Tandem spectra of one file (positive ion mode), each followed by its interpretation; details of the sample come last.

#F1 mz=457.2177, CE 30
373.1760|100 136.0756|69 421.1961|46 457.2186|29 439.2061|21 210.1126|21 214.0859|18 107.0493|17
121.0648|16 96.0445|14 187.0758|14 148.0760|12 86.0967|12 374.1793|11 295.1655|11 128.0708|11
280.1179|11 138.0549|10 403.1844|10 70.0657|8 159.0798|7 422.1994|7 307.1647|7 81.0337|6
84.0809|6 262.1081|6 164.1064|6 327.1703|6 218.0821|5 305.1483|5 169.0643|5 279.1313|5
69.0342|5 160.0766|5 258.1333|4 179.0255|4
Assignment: C21H33N2O9+; most likely C21H32N2O9 as [M+H]+. No structure assigned. Likely class: Carboxylic acids and derivatives. tR 5.2 min.
Annotated peaks: 69.0342 C4H5O+ | 70.0657 C4H8N+ | 81.0337 C5H5O+ | 84.0809 C5H10N+ | 86.0967 C5H12N+ | 96.0445 C5H6NO+ | 107.0493 C7H7O+ | 121.0648 C8H9O+ | 128.0708 C6H10NO2+ | 136.0756 C8H10NO+ | 138.0549 C7H8NO2+ | 148.0760 C9H10NO+ | 159.0798 C11H11O+ | 160.0766 C10H10NO+ | 164.1064 C10H14NO+ | 169.0643 C12H9O+ | 187.0758 C12H11O2+ | 210.1126 C11H16NO3+ | 214.0859 C13H12NO2+ | 218.0821 C12H12NO3+ | 258.1333 C12H20NO5+ | 262.1081 C14H16NO4+ | 280.1179 C14H18NO5+ | 295.1655 C15H23N2O4+ | 305.1483 C16H21N2O4+ | 307.1647 C16H23N2O4+ | 327.1703 C19H23N2O3+ | 373.1760 C20H25N2O5+ | 403.1844 C18H29NO9+• | 421.1961 C21H29N2O7+ | 439.2061 C21H31N2O8+ | 457.2186 C21H33N2O9+ (precursor)

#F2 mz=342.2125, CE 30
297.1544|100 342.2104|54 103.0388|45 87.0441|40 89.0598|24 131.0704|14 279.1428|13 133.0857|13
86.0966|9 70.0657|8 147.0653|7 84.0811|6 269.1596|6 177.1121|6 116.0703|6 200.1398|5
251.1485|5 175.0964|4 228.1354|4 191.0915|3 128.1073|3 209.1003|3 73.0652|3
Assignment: The ion is C14H32NO8+. tR 5.1 min.
Chance of each structure for C14H28O8 [M+NH4]+: CCOC(=O)COCCOCCOCCOCCOCCO (0.10) | none of these (0.90)
Annotated peaks: 87.0441 C4H7O2+ | 89.0598 C4H9O2+ | 103.0388 C4H7O3+ | 131.0704 C6H11O3+ | 133.0857 C6H13O3+ | 147.0653 C6H11O4+ | 175.0964 C8H15O4+ | 177.1121 C8H17O4+ | 251.1485 C11H23O6+ | 269.1596 C11H25O7+ | 279.1428 C12H23O7+ | 297.1544 C12H25O8+ | 342.2104 C14H32NO8+ (precursor)

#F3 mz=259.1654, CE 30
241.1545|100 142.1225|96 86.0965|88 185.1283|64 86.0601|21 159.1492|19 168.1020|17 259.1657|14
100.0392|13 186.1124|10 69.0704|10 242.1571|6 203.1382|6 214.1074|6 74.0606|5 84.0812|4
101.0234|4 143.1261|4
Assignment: C12H23N2O4+; most likely C12H22N2O4 as [M+H]+. No structure assigned. Likely class: Carboxylic acids and derivatives. tR 5.1 min.
Chance of each structure for C12H22N2O4 [M+H]+: CCC(=O)NCCCCCNC(=O)CCC(=O)O (in silico) (0.22) | none of these (0.78)
Annotated peaks: 69.0704 C5H9+ | 74.0606 C3H8NO+ | 84.0812 C5H10N+ | 86.0601 C4H8NO+ | 86.0965 C5H12N+ | 100.0392 C4H6NO2+ | 142.1225 C8H16NO+ | 159.1492 C8H19N2O+ | 168.1020 C9H14NO2+ | 185.1283 C9H17N2O2+ | 186.1124 C9H16NO3+ | 203.1382 C9H19N2O3+ | 214.1074 C10H16NO4+ | 241.1545 C12H21N2O3+ | 259.1657 C12H23N2O4+ (precursor)

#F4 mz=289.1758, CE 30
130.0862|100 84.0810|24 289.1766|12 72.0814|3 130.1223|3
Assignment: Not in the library, but it fragments like ValylIsoleucine (CCC(C)C(NC(=O)C(N)C(C)C)C(=O)O) offset by +58.0055 = +C2H2O2. (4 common, 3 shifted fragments) Likely C13H24N2O5, observed as [M+H]+. Treat the relationship as a lead only. tR 5.2 min.
Annotated peaks: 72.0814 C4H10N+ | 84.0810 C5H10N+ | 130.0862 C6H12NO2+ | 289.1766 C13H25N2O5+ (precursor)

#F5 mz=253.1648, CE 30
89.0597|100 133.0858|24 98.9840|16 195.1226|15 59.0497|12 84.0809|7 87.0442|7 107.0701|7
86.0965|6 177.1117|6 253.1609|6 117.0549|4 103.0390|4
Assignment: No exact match. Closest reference: Tetraethyleneglycol monobutyl ether, CCCCOCCOCCOCCOCCO ([M+H]+ 251.1853), shifted by +1.9793 (+O -CH2). 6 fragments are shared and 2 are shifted. That gives C11H24O6 ([M+H]+). The scaffold is a hypothesis. tR 5.1 min.
Annotated peaks: 59.0497 C3H7O+ | 87.0442 C4H7O2+ | 89.0597 C4H9O2+ | 107.0701 C4H11O3+ | 133.0858 C6H13O3+ | 177.1117 C8H17O4+ | 195.1226 C8H19O5+

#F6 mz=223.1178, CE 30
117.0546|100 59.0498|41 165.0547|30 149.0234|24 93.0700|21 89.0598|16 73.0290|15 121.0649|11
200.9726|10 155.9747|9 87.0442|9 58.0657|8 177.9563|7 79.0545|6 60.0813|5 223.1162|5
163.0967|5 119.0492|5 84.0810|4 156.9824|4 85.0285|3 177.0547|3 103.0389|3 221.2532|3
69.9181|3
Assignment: C9H19O6+; most likely C9H18O6 as [M+H]+. No structure assigned. tR 5.0 min.
Chance of each structure for C9H18O6 [M+H]+: methyl 2-[2-[2-(2-hydroxyethoxy)ethoxy]ethoxy]acetate, COC(=O)COCCOCCOCCO (0.09) | 2-[2-(2-hydroxyethoxy)ethoxy]ethyl 2-methoxyacetate, COCC(=O)OCCOCCOCCO (0.04) | none of these (0.87)
Annotated peaks: 59.0498 C3H7O+ | 73.0290 C3H5O2+ | 79.0545 C6H7+ | 87.0442 C4H7O2+ | 89.0598 C4H9O2+ | 93.0700 C7H9+ | 117.0546 C5H9O3+ | 119.0492 C8H7O+ | 121.0649 C8H9O+ | 163.0967 C7H15O4+ | 223.1162 C9H19O6+ (precursor)

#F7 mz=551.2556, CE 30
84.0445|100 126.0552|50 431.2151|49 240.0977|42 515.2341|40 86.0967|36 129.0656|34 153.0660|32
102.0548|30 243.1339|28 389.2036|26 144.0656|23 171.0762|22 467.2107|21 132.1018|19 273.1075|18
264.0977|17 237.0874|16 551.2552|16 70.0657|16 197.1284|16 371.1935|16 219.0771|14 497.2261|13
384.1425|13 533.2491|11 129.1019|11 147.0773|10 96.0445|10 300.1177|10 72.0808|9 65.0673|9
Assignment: C22H39N4O12+; most likely C22H38N4O12 as [M+H]+. No structure assigned. tR 5.3 min.
Annotated peaks: 70.0657 C4H8N+ | 72.0808 C4H10N+ | 84.0445 C4H6NO+ | 86.0967 C5H12N+ | 96.0445 C5H6NO+ | 102.0548 C4H8NO2+ | 126.0552 C6H8NO2+ | 129.0656 C5H9N2O2+ | 129.1019 C6H13N2O+ | 132.1018 C6H14NO2+ | 144.0656 C6H10NO3+ | 147.0773 C5H11N2O3+ | 153.0660 C7H9N2O2+ | 171.0762 C7H11N2O3+ | 197.1284 C10H17N2O2+ | 219.0771 C11H11N2O3+ | 237.0874 C11H13N2O4+ | 240.0977 C10H14N3O4+ | 243.1339 C11H19N2O4+ | 264.0977 C12H14N3O4+ | 273.1075 C11H17N2O6+ | 371.1935 C16H27N4O6+ | 384.1425 C18H24O9+• | 389.2036 C16H29N4O7+ | 497.2261 C22H33N4O9+ | 515.2341 C22H35N4O10+ | 551.2552 C22H39N4O12+ (precursor)

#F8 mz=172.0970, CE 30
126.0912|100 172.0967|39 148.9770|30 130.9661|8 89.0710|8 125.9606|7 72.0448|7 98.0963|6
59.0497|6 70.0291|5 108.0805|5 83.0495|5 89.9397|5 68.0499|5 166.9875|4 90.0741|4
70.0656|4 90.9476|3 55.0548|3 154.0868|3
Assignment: The ion is C8H14NO3+. tR 5.3 min.
Annotated peaks: 59.0497 C3H7O+ | 68.0499 C4H6N+ | 70.0291 C3H4NO+ | 72.0448 C3H6NO+ | 83.0495 C5H7O+ | 98.0963 C6H12N+ | 108.0805 C7H10N+ | 126.0912 C7H12NO+ | 172.0967 C8H14NO3+ (precursor)

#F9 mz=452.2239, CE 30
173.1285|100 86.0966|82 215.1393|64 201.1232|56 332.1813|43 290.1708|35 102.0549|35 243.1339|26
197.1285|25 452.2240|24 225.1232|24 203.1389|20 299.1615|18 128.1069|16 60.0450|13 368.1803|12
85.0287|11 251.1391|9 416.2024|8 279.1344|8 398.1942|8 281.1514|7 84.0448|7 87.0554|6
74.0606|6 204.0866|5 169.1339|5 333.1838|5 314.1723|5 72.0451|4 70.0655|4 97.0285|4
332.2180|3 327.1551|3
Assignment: C18H34N3O10+; most likely C18H33N3O10 as [M+H]+. No structure assigned. tR 5.0 min.
Annotated peaks: 60.0450 C2H6NO+ | 74.0606 C3H8NO+ | 84.0448 C4H6NO+ | 85.0287 C4H5O2+ | 86.0966 C5H12N+ | 87.0554 C3H7N2O+ | 102.0549 C4H8NO2+ | 128.1069 C7H14NO+ | 169.1339 C9H17N2O+ | 173.1285 C8H17N2O2+ | 197.1285 C10H17N2O2+ | 201.1232 C9H17N2O3+ | 203.1389 C9H19N2O3+ | 204.0866 C8H14NO5+ | 215.1393 C10H19N2O3+ | 225.1232 C11H17N2O3+ | 243.1339 C11H19N2O4+ | 290.1708 C12H24N3O5+ | 299.1615 C17H21N3O2+• | 332.1813 C14H26N3O6+ | 368.1803 C17H26N3O6+ | 416.2024 C18H30N3O8+ | 452.2240 C18H34N3O10+ (precursor)

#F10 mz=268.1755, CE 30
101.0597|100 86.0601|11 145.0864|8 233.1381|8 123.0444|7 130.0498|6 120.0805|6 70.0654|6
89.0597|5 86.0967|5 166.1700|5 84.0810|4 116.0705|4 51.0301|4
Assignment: The ion is C11H26NO6+. tR 5.0 min.
Annotated peaks: 89.0597 C4H9O2+ | 101.0597 C5H9O2+ | 123.0444 C7H7O2+ | 145.0864 C7H13O3+ | 233.1381 C11H21O5+

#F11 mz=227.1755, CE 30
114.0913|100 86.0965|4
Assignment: The ion is C12H23N2O2+. tR 5.2 min.
Annotated peaks: 114.0913 C6H12NO+

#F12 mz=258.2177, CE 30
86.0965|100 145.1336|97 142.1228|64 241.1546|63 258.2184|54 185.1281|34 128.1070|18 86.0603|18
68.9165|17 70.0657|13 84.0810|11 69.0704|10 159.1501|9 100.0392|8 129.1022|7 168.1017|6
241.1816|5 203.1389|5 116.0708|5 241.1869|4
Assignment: C13H28N3O2+; most likely C13H27N3O2 as [M+H]+. No structure assigned. Likely class: Carboxylic acids and derivatives. tR 5.2 min.
Chance of each structure for C13H27N3O2 [M+H]+: CCC(C)C(N)C(=O)NCCCCCNC(C)=O (in silico) (0.14) | none of these (0.86)
Annotated peaks: 69.0704 C5H9+ | 70.0657 C4H8N+ | 84.0810 C5H10N+ | 86.0603 C4H8NO+ | 86.0965 C5H12N+ | 100.0392 C4H6NO2+ | 116.0708 C5H10NO2+ | 128.1070 C7H14NO+ | 129.1022 C6H13N2O+ | 142.1228 C8H16NO+ | 145.1336 C7H17N2O+ | 159.1501 C8H19N2O+ | 185.1281 C9H17N2O2+ | 258.2184 C13H28N3O2+ (precursor)

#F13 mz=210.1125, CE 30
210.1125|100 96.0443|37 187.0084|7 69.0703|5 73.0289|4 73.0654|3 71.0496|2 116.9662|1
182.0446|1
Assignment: Ion formula probably C11H16NO3+. tR 5.1 min.
Annotated peaks: 69.0703 C5H9+ | 71.0496 C4H7O+ | 73.0289 C3H5O2+ | 73.0654 C4H9O+ | 96.0443 C5H6NO+ | 210.1125 C11H16NO3+ (precursor)

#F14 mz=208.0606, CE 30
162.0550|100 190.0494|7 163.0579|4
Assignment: C10H10NO4+; most likely C10H9NO4 as [M+H]+. No structure assigned. tR 5.3 min.
Annotated peaks: 162.0550 C9H8NO2+ | 190.0494 C10H8NO3+

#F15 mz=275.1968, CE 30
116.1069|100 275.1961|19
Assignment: C13H27N2O4+; most likely C13H26N2O4 as [M+H]+. No structure assigned. Likely class: Carboxylic acids and derivatives. tR 5.1 min.
Annotated peaks: 116.1069 C6H14NO+ | 275.1961 C13H27N2O4+ (precursor)

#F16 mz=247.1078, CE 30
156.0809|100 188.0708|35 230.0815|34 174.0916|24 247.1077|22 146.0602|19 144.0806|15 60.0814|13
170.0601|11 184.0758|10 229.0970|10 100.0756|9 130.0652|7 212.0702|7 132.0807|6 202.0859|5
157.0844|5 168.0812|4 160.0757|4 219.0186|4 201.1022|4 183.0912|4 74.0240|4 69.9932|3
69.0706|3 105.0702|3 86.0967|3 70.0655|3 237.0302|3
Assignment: C13H15N2O3+; most likely C13H14N2O3 as [M+H]+. No structure assigned. tR 5.1 min.
Chance of each structure for C13H14N2O3 [M+H]+: O=C(O)C1Cc2c([nH]c3ccccc23)C(CO)N1 (0.43) | 2-amino-5-(1H-indol-3-yl)-4-oxopentanoic acid, NC(CC(=O)Cc1c[nH]c2ccccc12)C(=O)O (0.04) | none of these (0.53)
Annotated peaks: 60.0814 C3H10N+ | 100.0756 C5H10NO+ | 130.0652 C9H8N+ | 132.0807 C9H10N+ | 144.0806 C10H10N+ | 146.0602 C9H8NO+ | 156.0809 C11H10N+ | 160.0757 C10H10NO+ | 168.0812 C12H10N+ | 170.0601 C11H8NO+ | 174.0916 C11H12NO+ | 184.0758 C12H10NO+ | 188.0708 C11H10NO2+ | 202.0859 C12H12NO2+ | 212.0702 C13H10NO2+ | 229.0970 C13H13N2O2+ | 230.0815 C13H12NO3+ | 247.1077 C13H15N2O3+ (precursor)

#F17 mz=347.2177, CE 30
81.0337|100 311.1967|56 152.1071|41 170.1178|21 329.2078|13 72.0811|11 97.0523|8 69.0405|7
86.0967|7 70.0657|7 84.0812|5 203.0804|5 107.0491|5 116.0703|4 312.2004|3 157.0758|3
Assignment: C16H31N2O6+ fits the precursor and fragments; [M+H]+ of C16H30N2O6. Structure not assigned. tR 5.2 min.
Annotated peaks: 70.0657 C4H8N+ | 72.0811 C4H10N+ | 81.0337 C5H5O+ | 84.0812 C5H10N+ | 86.0967 C5H12N+ | 107.0491 C7H7O+ | 152.1071 C9H14NO+ | 170.1178 C9H16NO2+ | 311.1967 C16H27N2O4+ | 329.2078 C16H29N2O5+

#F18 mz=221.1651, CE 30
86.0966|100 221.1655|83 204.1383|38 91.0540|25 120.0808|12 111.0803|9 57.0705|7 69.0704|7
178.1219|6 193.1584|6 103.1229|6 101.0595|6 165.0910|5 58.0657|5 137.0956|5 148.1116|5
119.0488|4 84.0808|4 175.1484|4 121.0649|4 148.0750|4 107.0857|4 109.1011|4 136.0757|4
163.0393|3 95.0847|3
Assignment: C13H21N2O+; most likely C13H20N2O as [M+H]+. No structure assigned. Likely class: Benzene and substituted derivatives. tR 5.3 min.
Chance of each structure for C13H20N2O [M+H]+: N-(5-aminopentyl)-2-phenylacetamide, NCCCCCNC(=O)Cc1ccccc1 (in silico) (0.23) | none of these (0.77)
Annotated peaks: 57.0705 C4H9+ | 58.0657 C3H8N+ | 69.0704 C5H9+ | 84.0808 C5H10N+ | 86.0966 C5H12N+ | 91.0540 C7H7+ | 103.1229 C5H15N2+ | 111.0803 C7H11O+ | 119.0488 C8H7O+ | 120.0808 C8H10N+ | 121.0649 C8H9O+ | 137.0956 C9H13O+ | 148.1116 C10H14N+ | 178.1219 C11H16NO+ | 204.1383 C13H18NO+ | 221.1655 C13H21N2O+ (precursor)

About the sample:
Acquired on: Thermo Scientific Q Exactive Plus
